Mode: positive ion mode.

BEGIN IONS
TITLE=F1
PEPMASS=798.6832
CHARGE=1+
264.269 100 C18H34N+
265.272 15
184.074 13
252.269 8 C17H34N+
120.966 8
282.279 4
82.065 4
57.070 3
152.103 2
680.062 2
END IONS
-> Fragments are those of a hexosylceramide. Mass fits HexCer 18:1;O2/23:0, C47H91NO8, as [M+H]+. tR 9.3 min.

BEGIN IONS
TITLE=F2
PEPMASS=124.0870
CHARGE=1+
124.087 100 precursor
83.061 6 C4H7N2+
107.060 3 C6H7N2+
84.045 3
116.972 2
84.056 1 C3H6N3+
82.065 1 C5H8N+
115.964 1
74.938 1
END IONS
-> Ion formula C6H10N3+; adduct and structure open. Likely class: Diazines. (p = 1.00). tR 9.4 min.

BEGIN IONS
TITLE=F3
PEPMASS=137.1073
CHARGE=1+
137.107 100 precursor
109.076 13 C6H9N2+
95.060 5 C5H7N2+
70.942 4
110.060 3
110.071 3
56.050 3 C3H6N+
76.914 3
END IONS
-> Ion formula C8H13N2+; adduct and structure open. (p = 1.00). tR 9.4 min.

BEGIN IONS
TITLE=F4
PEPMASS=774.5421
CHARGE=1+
385.275 100 C25H37O3+
184.074 58 C5H15NO4P+
390.277 41 C20H41NO4P+
95.085 38 C7H11+
91.054 37 C7H7+
67.055 36 C5H7+
93.070 35 C7H9+
81.070 30 C6H9+
79.054 29 C6H7+
107.086 20 C8H11+
END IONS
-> Ion formula C45H77NO7P+; adduct and structure open. Likely class: Glycerophospholipids. (p = 0.94). tR 9.4 min.

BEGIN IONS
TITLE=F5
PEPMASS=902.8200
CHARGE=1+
603.534 100 C39H71O4+
95.086 71 C7H11+
81.070 59 C6H9+
69.070 50 C5H9+
83.086 47 C6H11+
67.055 41 C5H7+
135.117 38 C10H15+
97.101 37 C7H13+
121.101 35 C9H13+
109.101 31 C8H13+
END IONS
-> Lipid: TG 54:3 (C57H104O6, [M+NH4]+). tR 9.5 min.

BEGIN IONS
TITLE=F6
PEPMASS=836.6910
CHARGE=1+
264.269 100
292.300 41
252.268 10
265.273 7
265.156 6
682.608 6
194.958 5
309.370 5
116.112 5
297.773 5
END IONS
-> Unknown. tR 9.6 min.

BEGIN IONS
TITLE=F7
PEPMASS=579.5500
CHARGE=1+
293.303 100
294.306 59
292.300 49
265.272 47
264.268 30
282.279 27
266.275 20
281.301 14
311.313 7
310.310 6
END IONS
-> Unknown. tR 9.6 min.

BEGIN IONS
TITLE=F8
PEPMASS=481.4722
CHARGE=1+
226.217 100 C14H28NO+
282.279 95 C18H36NO+
225.233 31 C14H29N2+
299.305 28 C18H39N2O+
243.245 24
281.296 24 C18H37N2+
301.926 5
478.270 5
254.247 4
283.284 4
END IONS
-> Likely formula C30H60N2O2 ([M+H]+, ion C30H61N2O2+). (p = 0.96). tR 9.7 min.
Ranked candidates for C30H60N2O2 [M+H]+: CCCCCCCCCCCCCCCC(=O)NCCNC(=O)CCCCCCCCCCC (in silico): 0.18 | other: 0.82

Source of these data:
Source: Mus musculus
MS platform: Q Exactive
Preparation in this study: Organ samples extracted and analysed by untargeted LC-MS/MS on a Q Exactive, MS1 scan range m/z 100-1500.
Sample: sex: female; material: heart
Dataset: ABX 3D Mouse Plates 22-28
